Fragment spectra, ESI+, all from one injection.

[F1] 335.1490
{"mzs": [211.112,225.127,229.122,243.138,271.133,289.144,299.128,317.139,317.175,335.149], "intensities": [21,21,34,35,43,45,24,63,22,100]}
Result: Ion formula C18H23O6+; adduct and structure open. RT = 326 s.
Peaks: 211.112: C15H15O+; 225.127: C16H17O+; 229.122: C15H17O2+; 243.138: C16H19O2+ loss of C2H4O4; 271.133: C17H19O3+ loss of CH2O2 + H2O; 289.144: C17H21O4+ loss of CH2O2; 299.128: C18H19O4+ loss of 2 H2O; 317.139: C18H21O5+ loss of H2O; 335.149: precursor

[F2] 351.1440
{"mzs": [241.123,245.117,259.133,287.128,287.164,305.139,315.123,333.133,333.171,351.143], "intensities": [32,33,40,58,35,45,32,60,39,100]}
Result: Ion formula C18H23O7+; adduct and structure open. RT = 327 s.
Peaks: 241.123: C16H17O2+; 245.117: C15H17O3+; 259.133: C16H19O3+ loss of C2H4O4; 287.128: C17H19O4+ loss of CH2O2 + H2O; 305.139: C17H21O5+ loss of CH2O2; 315.123: C18H19O5+ loss of 2 H2O; 333.133: C18H21O6+ loss of H2O; 351.143: precursor

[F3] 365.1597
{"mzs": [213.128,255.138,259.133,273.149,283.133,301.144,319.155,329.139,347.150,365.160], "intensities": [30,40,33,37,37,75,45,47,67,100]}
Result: C19H25O7+; most likely C19H24O7 as [M+H]+. No structure assigned. RT = 328 s.
Peaks: 213.128: C15H17O+; 255.138: C17H19O2+; 259.133: C16H19O3+; 273.149: C17H21O3+ loss of C2H4O4; 283.133: C18H19O3+ loss of CH6O4; 301.144: C18H21O4+ loss of CH2O2 + H2O; 319.155: C18H23O5+ loss of CH2O2; 329.139: C19H21O5+ loss of 2 H2O; 347.150: C19H23O6+ loss of H2O; 365.160: precursor

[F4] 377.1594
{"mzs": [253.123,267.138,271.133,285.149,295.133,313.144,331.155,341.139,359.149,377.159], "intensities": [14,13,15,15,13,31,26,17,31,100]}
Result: Ion formula C20H25O7+; adduct and structure open. RT = 328 s.
Peaks: 253.123: C17H17O2+; 267.138: C18H19O2+; 271.133: C17H19O3+; 285.149: C18H21O3+ loss of C2H4O4; 295.133: C19H19O3+ loss of CH6O4; 313.144: C19H21O4+ loss of CH2O2 + H2O; 331.155: C19H23O5+ loss of CH2O2; 341.139: C20H21O5+ loss of 2 H2O; 359.149: C20H23O6+ loss of H2O; 377.159: precursor

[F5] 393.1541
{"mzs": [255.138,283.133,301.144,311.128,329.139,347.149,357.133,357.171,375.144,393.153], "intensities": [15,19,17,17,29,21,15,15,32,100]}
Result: Ion formula C20H25O8+; adduct and structure open. RT = 329 s.
Peaks: 255.138: C17H19O2+; 283.133: C18H19O3+; 301.144: C18H21O4+ loss of C2H4O4; 311.128: C19H19O4+ loss of CH6O4; 329.139: C19H21O5+ loss of CH2O2 + H2O; 347.149: C19H23O6+ loss of CH2O2; 357.133: C20H21O6+ loss of 2 H2O; 375.144: C20H23O7+ loss of H2O; 393.153: precursor

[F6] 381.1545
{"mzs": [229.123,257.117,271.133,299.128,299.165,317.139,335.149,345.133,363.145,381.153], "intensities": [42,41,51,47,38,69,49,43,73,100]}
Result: Ion formula C19H25O8+; adduct and structure open. RT = 330 s.
Peaks: 229.123: C15H17O2+; 257.117: C16H17O3+; 271.133: C17H19O3+; 299.128: C18H19O4+ loss of CH6O4; 317.139: C18H21O5+ loss of CH2O2 + H2O; 335.149: C18H23O6+ loss of CH2O2; 345.133: C19H21O6+ loss of 2 H2O; 363.145: C19H23O7+ loss of H2O; 381.153: precursor

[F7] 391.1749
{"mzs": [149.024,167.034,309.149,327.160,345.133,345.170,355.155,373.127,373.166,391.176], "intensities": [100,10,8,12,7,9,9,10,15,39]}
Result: Ion formula C21H27O7+; adduct and structure open. RT = 330 s.
Peaks: 149.024: C8H5O3+; 167.034: C8H7O4+; 309.149: C20H21O3+ loss of CH6O4; 327.160: C20H23O4+ loss of CH2O2 + H2O; 345.133: C19H21O6+ loss of C2H6O; 345.170: C20H25O5+ loss of CH2O2; 355.155: C21H23O5+ loss of 2 H2O; 391.176: precursor

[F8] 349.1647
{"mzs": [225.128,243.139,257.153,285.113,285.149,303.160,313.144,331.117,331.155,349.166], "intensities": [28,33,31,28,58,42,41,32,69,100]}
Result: Ion formula C19H25O6+; adduct and structure open. RT = 331 s.
Peaks: 225.128: C16H17O+; 243.139: C16H19O2+; 257.153: C17H21O2+ loss of C2H4O4; 285.113: C17H17O4+ loss of C2H8O2; 285.149: C18H21O3+ loss of CH2O2 + H2O; 303.160: C18H23O4+ loss of CH2O2; 313.144: C19H21O4+ loss of 2 H2O; 331.155: C19H23O5+ loss of H2O; 349.166: precursor

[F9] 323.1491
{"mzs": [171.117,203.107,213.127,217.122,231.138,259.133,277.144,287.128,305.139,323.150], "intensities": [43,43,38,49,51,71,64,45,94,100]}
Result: Ion formula C17H23O6+; adduct and structure open. RT = 331 s.
Peaks: 171.117: C13H15+; 203.107: C13H15O2+; 213.127: C15H17O+; 217.122: C14H17O2+; 231.138: C15H19O2+ loss of C2H4O4; 259.133: C16H19O3+ loss of CH2O2 + H2O; 277.144: C16H21O4+ loss of CH2O2; 287.128: C17H19O4+ loss of 2 H2O; 305.139: C17H21O5+ loss of H2O; 323.150: precursor

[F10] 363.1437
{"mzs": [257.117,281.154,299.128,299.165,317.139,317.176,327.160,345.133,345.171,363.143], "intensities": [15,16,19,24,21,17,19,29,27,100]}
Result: C19H23O7+; most likely C19H22O7 as [M+H]+. No structure assigned. RT = 332 s.
Peaks: 257.117: C16H17O3+; 299.128: C18H19O4+ loss of CH2O2 + H2O; 317.139: C18H21O5+ loss of CH2O2; 345.133: C19H21O6+ loss of H2O; 363.143: precursor

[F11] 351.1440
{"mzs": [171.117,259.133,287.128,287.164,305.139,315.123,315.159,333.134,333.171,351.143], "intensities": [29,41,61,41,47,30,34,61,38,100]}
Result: Ion formula C18H23O7+; adduct and structure open. RT = 333 s.
Peaks: 171.117: C13H15+; 259.133: C16H19O3+ loss of C2H4O4; 287.128: C17H19O4+ loss of CH2O2 + H2O; 305.139: C17H21O5+ loss of CH2O2; 315.123: C18H19O5+ loss of 2 H2O; 333.134: C18H21O6+ loss of H2O; 351.143: precursor

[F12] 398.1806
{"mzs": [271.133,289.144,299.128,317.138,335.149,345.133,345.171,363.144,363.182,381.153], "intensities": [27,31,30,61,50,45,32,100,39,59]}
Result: C19H28NO8+; most likely C19H24O8 as [M+NH4]+. No structure assigned. RT = 333 s.
Peaks: 271.133: C17H19O3+; 289.144: C17H21O4+; 299.128: C18H19O4+ loss of CH9NO4; 317.138: C18H21O5+ loss of CH7NO3; 335.149: C18H23O6+ loss of CH5NO2; 345.133: C19H21O6+ loss of 2 H2O + NH3; 363.144: C19H23O7+ loss of H2O + NH3

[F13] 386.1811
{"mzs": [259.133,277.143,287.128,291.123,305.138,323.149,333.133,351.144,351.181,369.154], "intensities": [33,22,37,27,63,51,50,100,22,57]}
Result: C18H28NO8+; most likely C18H24O8 as [M+NH4]+. No structure assigned. RT = 334 s.
Peaks: 259.133: C16H19O3+; 277.143: C16H21O4+; 287.128: C17H19O4+ loss of CH9NO4; 291.123: C16H19O5+ loss of C2H9NO3; 305.138: C17H21O5+ loss of CH7NO3; 323.149: C17H23O6+ loss of CH5NO2; 333.133: C18H21O6+ loss of 2 H2O + NH3; 351.144: C18H23O7+ loss of H2O + NH3; 369.154: C18H25O8+ loss of NH3

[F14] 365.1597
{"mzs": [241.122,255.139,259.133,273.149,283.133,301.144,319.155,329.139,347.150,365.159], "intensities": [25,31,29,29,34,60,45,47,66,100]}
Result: Ion formula C19H25O7+; adduct and structure open. RT = 334 s.
Peaks: 241.122: C16H17O2+; 255.139: C17H19O2+; 259.133: C16H19O3+; 273.149: C17H21O3+ loss of C2H4O4; 283.133: C18H19O3+ loss of CH6O4; 301.144: C18H21O4+ loss of CH2O2 + H2O; 319.155: C18H23O5+ loss of CH2O2; 329.139: C19H21O5+ loss of 2 H2O; 347.150: C19H23O6+ loss of H2O; 365.159: precursor

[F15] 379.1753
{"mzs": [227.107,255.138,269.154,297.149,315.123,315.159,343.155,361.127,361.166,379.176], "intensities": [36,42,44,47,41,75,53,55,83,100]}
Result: C20H27O7+; most likely C20H26O7 as [M+H]+. No structure assigned. RT = 334 s.
Peaks: 227.107: C15H15O2+; 255.138: C17H19O2+; 269.154: C18H21O2+; 297.149: C19H21O3+ loss of CH6O4; 315.123: C18H19O5+ loss of C2H8O2; 315.159: C19H23O4+ loss of CH2O2 + H2O; 343.155: C20H23O5+ loss of 2 H2O; 361.166: C20H25O6+ loss of H2O; 379.176: precursor

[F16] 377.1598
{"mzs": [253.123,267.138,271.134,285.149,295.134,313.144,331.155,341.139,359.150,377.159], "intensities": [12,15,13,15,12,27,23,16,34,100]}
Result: Ion formula C20H25O7+; adduct and structure open. RT = 335 s.
Peaks: 253.123: C17H17O2+; 267.138: C18H19O2+; 271.134: C17H19O3+; 285.149: C18H21O3+ loss of C2H4O4; 295.134: C19H19O3+ loss of CH6O4; 313.144: C19H21O4+ loss of CH2O2 + H2O; 331.155: C19H23O5+ loss of CH2O2; 341.139: C20H21O5+ loss of 2 H2O; 359.150: C20H23O6+ loss of H2O; 377.159: precursor

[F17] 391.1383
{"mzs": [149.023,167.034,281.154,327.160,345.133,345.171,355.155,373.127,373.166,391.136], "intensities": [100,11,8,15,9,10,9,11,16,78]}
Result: Unassigned. RT = 335 s

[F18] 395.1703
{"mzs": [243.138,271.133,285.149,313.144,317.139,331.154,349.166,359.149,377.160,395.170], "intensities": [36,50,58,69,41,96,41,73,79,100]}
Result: Ion formula C20H27O8+; adduct and structure open. Class: Prenol lipids. RT = 335 s.
Peaks: 243.138: C16H19O2+; 271.133: C17H19O3+; 285.149: C18H21O3+; 313.144: C19H21O4+ loss of CH6O4; 317.139: C18H21O5+ loss of C2H6O3; 331.154: C19H23O5+ loss of CH2O2 + H2O; 349.166: C19H25O6+ loss of CH2O2; 359.149: C20H23O6+ loss of 2 H2O; 377.160: C20H25O7+ loss of H2O; 395.170: precursor

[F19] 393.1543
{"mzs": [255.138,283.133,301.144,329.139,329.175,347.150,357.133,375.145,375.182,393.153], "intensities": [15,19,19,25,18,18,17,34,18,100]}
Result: Ion formula C20H25O8+; adduct and structure open. RT = 336 s.
Peaks: 255.138: C17H19O2+; 283.133: C18H19O3+; 301.144: C18H21O4+ loss of C2H4O4; 329.139: C19H21O5+ loss of CH2O2 + H2O; 347.150: C19H23O6+ loss of CH2O2; 357.133: C20H21O6+ loss of 2 H2O; 375.145: C20H23O7+ loss of H2O; 393.153: precursor

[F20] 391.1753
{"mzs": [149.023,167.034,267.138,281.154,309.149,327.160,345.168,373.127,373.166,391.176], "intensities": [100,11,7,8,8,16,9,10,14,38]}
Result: Ion formula C21H27O7+; adduct and structure open. RT = 337 s.
Peaks: 149.023: C8H5O3+; 167.034: C8H7O4+; 267.138: C18H19O2+; 281.154: C19H21O2+; 309.149: C20H21O3+ loss of CH6O4; 327.160: C20H23O4+ loss of CH2O2 + H2O; 373.166: C21H25O6+ loss of H2O; 391.176: precursor

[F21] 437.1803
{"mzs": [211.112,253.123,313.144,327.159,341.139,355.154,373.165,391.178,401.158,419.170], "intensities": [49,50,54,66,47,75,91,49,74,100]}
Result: Not annotated. RT = 337 s

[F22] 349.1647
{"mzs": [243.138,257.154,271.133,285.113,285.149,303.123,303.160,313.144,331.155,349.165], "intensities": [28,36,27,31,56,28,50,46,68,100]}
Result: Ion formula C19H25O6+; adduct and structure open. RT = 337 s.
Peaks: 243.138: C16H19O2+; 257.154: C17H21O2+ loss of C2H4O4; 271.133: C17H19O3+ loss of C2H6O3; 285.113: C17H17O4+ loss of C2H8O2; 285.149: C18H21O3+ loss of CH2O2 + H2O; 303.123: C17H19O5+ loss of C2H6O; 303.160: C18H23O4+ loss of CH2O2; 313.144: C19H21O4+ loss of 2 H2O; 331.155: C19H23O5+ loss of H2O; 349.165: precursor

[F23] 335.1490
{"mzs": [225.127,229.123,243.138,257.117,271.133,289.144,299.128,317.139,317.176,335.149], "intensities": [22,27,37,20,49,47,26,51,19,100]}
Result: Ion formula C18H23O6+; adduct and structure open. RT = 338 s.
Peaks: 225.127: C16H17O+; 229.123: C15H17O2+; 243.138: C16H19O2+ loss of C2H4O4; 257.117: C16H17O3+ loss of C2H6O3; 271.133: C17H19O3+ loss of CH2O2 + H2O; 289.144: C17H21O4+ loss of CH2O2; 299.128: C18H19O4+ loss of 2 H2O; 317.139: C18H21O5+ loss of H2O; 335.149: precursor

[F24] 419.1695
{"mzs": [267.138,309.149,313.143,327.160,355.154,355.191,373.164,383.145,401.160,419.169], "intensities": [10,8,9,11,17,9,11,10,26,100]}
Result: Ion formula C22H27O8+; adduct and structure open. Class: Prenol lipids. RT = 338 s.
Peaks: 267.138: C18H19O2+; 309.149: C20H21O3+; 313.143: C19H21O4+; 327.160: C20H23O4+ loss of C2H4O4; 355.154: C21H23O5+ loss of CH2O2 + H2O; 401.160: C22H25O7+ loss of H2O; 419.169: precursor

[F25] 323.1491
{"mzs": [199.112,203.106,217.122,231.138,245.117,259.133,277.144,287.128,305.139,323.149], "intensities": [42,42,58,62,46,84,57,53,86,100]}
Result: Ion formula C17H23O6+; adduct and structure open. RT = 339 s.
Peaks: 199.112: C14H15O+; 203.106: C13H15O2+; 217.122: C14H17O2+; 231.138: C15H19O2+ loss of C2H4O4; 245.117: C15H17O3+ loss of C2H6O3; 259.133: C16H19O3+ loss of CH2O2 + H2O; 277.144: C16H21O4+ loss of CH2O2; 287.128: C17H19O4+ loss of 2 H2O; 305.139: C17H21O5+ loss of H2O; 323.149: precursor

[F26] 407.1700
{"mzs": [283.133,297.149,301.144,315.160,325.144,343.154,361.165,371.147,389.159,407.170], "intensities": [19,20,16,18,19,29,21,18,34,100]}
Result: C21H27O8+; most likely C21H26O8 as [M+H]+. No structure assigned. RT = 339 s.
Peaks: 283.133: C18H19O3+; 297.149: C19H21O3+; 301.144: C18H21O4+; 315.160: C19H23O4+ loss of C2H4O4; 325.144: C20H21O4+ loss of CH6O4; 343.154: C20H23O5+ loss of CH2O2 + H2O; 361.165: C20H25O6+ loss of CH2O2; 389.159: C21H25O7+ loss of H2O; 407.170: precursor

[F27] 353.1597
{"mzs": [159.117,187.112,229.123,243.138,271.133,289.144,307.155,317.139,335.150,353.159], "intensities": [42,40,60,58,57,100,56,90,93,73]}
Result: C18H25O7+; most likely C18H24O7 as [M+H]+. No structure assigned. RT = 339 s.
Peaks: 159.117: C12H15+; 187.112: C13H15O+; 229.123: C15H17O2+; 243.138: C16H19O2+; 271.133: C17H19O3+ loss of CH6O4; 289.144: C17H21O4+ loss of CH2O2 + H2O; 307.155: C17H23O5+ loss of CH2O2; 317.139: C18H21O5+ loss of 2 H2O; 335.150: C18H23O6+ loss of H2O; 353.159: precursor

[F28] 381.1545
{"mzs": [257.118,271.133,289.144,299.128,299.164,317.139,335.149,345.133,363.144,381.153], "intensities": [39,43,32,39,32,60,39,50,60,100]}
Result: Ion formula C19H25O8+; adduct and structure open. RT = 339 s.
Peaks: 257.118: C16H17O3+; 271.133: C17H19O3+; 289.144: C17H21O4+ loss of C2H4O4; 299.128: C18H19O4+ loss of CH6O4; 317.139: C18H21O5+ loss of CH2O2 + H2O; 335.149: C18H23O6+ loss of CH2O2; 345.133: C19H21O6+ loss of 2 H2O; 363.144: C19H23O7+ loss of H2O; 381.153: precursor

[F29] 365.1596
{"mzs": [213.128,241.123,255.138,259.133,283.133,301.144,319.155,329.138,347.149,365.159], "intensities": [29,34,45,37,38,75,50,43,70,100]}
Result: Ion formula C19H25O7+; adduct and structure open. RT = 340 s.
Peaks: 213.128: C15H17O+; 241.123: C16H17O2+; 255.138: C17H19O2+; 259.133: C16H19O3+; 283.133: C18H19O3+ loss of CH6O4; 301.144: C18H21O4+ loss of CH2O2 + H2O; 319.155: C18H23O5+ loss of CH2O2; 329.138: C19H21O5+ loss of 2 H2O; 347.149: C19H23O6+ loss of H2O; 365.159: precursor

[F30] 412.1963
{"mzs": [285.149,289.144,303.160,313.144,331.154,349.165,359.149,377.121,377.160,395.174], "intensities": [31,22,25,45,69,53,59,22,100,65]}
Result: C20H30NO8+; most likely C20H26O8 as [M+NH4]+. No structure assigned. RT = 341 s.
Peaks: 285.149: C18H21O3+; 289.144: C17H21O4+; 303.160: C18H23O4+; 313.144: C19H21O4+ loss of CH9NO4; 331.154: C19H23O5+ loss of CH7NO3; 349.165: C19H25O6+ loss of CH5NO2; 359.149: C20H23O6+ loss of 2 H2O + NH3; 377.160: C20H25O7+ loss of H2O + NH3

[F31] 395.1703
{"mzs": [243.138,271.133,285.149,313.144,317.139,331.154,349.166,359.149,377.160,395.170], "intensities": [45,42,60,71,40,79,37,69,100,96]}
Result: Ion formula C20H27O8+; adduct and structure open. RT = 342 s.
Peaks: 243.138: C16H19O2+; 271.133: C17H19O3+; 285.149: C18H21O3+; 313.144: C19H21O4+ loss of CH6O4; 317.139: C18H21O5+ loss of C2H6O3; 331.154: C19H23O5+ loss of CH2O2 + H2O; 349.166: C19H25O6+ loss of CH2O2; 359.149: C20H23O6+ loss of 2 H2O; 377.160: C20H25O7+ loss of H2O; 395.170: precursor

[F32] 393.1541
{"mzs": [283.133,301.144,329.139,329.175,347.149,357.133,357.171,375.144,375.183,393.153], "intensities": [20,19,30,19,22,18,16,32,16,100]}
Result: Ion formula C20H25O8+; adduct and structure open. RT = 342 s.
Peaks: 283.133: C18H19O3+; 301.144: C18H21O4+ loss of C2H4O4; 329.139: C19H21O5+ loss of CH2O2 + H2O; 347.149: C19H23O6+ loss of CH2O2; 357.133: C20H21O6+ loss of 2 H2O; 375.144: C20H23O7+ loss of H2O; 393.153: precursor

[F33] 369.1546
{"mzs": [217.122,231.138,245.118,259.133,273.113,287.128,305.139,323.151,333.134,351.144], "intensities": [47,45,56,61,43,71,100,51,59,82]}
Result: C18H25O8+; most likely C18H24O8 as [M+H]+. No structure assigned. RT = 342 s.
Peaks: 217.122: C14H17O2+; 231.138: C15H19O2+; 245.118: C15H17O3+; 259.133: C16H19O3+; 273.113: C16H17O4+ loss of C2H8O4; 287.128: C17H19O4+ loss of CH6O4; 305.139: C17H21O5+ loss of CH2O2 + H2O; 333.134: C18H21O6+ loss of 2 H2O; 351.144: C18H23O7+ loss of H2O

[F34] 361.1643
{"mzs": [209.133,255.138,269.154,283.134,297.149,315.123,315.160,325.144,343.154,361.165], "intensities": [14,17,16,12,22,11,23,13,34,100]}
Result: Ion formula C20H25O6+; adduct and structure open. RT = 343 s.
Peaks: 209.133: C16H17+; 255.138: C17H19O2+; 269.154: C18H21O2+ loss of C2H4O4; 283.134: C18H19O3+ loss of C2H6O3; 297.149: C19H21O3+ loss of CH2O2 + H2O; 315.123: C18H19O5+ loss of C2H6O; 315.160: C19H23O4+ loss of CH2O2; 325.144: C20H21O4+ loss of 2 H2O; 343.154: C20H23O5+ loss of H2O; 361.165: precursor

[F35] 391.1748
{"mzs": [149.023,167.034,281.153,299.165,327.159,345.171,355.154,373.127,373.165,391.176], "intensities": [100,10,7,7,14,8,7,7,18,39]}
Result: Ion formula C21H27O7+; adduct and structure open. RT = 343 s.
Peaks: 149.023: C8H5O3+; 167.034: C8H7O4+; 281.153: C19H21O2+; 299.165: C19H23O3+ loss of C2H4O4; 327.159: C20H23O4+ loss of CH2O2 + H2O; 345.171: C20H25O5+ loss of CH2O2; 355.154: C21H23O5+ loss of 2 H2O; 373.165: C21H25O6+ loss of H2O; 391.176: precursor

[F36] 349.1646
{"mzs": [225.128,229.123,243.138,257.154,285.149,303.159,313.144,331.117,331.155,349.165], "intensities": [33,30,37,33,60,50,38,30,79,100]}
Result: Ion formula C19H25O6+; adduct and structure open. RT = 344 s.
Peaks: 225.128: C16H17O+; 229.123: C15H17O2+; 243.138: C16H19O2+; 257.154: C17H21O2+ loss of C2H4O4; 285.149: C18H21O3+ loss of CH2O2 + H2O; 303.159: C18H23O4+ loss of CH2O2; 313.144: C19H21O4+ loss of 2 H2O; 331.155: C19H23O5+ loss of H2O; 349.165: precursor

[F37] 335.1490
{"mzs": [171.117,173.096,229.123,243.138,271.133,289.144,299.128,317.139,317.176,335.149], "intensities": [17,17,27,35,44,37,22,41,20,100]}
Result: Ion formula C18H23O6+; adduct and structure open. RT = 344 s.
Peaks: 171.117: C13H15+; 173.096: C12H13O+; 229.123: C15H17O2+; 243.138: C16H19O2+ loss of C2H4O4; 271.133: C17H19O3+ loss of CH2O2 + H2O; 289.144: C17H21O4+ loss of CH2O2; 299.128: C18H19O4+ loss of 2 H2O; 317.139: C18H21O5+ loss of H2O; 335.149: precursor

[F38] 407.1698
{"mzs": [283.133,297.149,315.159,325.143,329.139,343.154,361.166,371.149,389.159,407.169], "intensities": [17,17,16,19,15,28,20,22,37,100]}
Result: C21H27O8+; most likely C21H26O8 as [M+H]+. No structure assigned. RT = 346 s.
Peaks: 283.133: C18H19O3+; 297.149: C19H21O3+; 315.159: C19H23O4+ loss of C2H4O4; 325.143: C20H21O4+ loss of CH6O4; 329.139: C19H21O5+ loss of C2H6O3; 343.154: C20H23O5+ loss of CH2O2 + H2O; 361.166: C20H25O6+ loss of CH2O2; 371.149: C21H23O6+ loss of 2 H2O; 389.159: C21H25O7+ loss of H2O; 407.169: precursor

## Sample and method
Source given for the study: environmental samples
Instrument: Q Exactive
Method: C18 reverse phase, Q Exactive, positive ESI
Extract: solid phase extraction (PPL), methanol
Material: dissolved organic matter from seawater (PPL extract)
Project: Lab ETNP 2017 and 2018
Keywords: DOM, marine metabolomes
Accession: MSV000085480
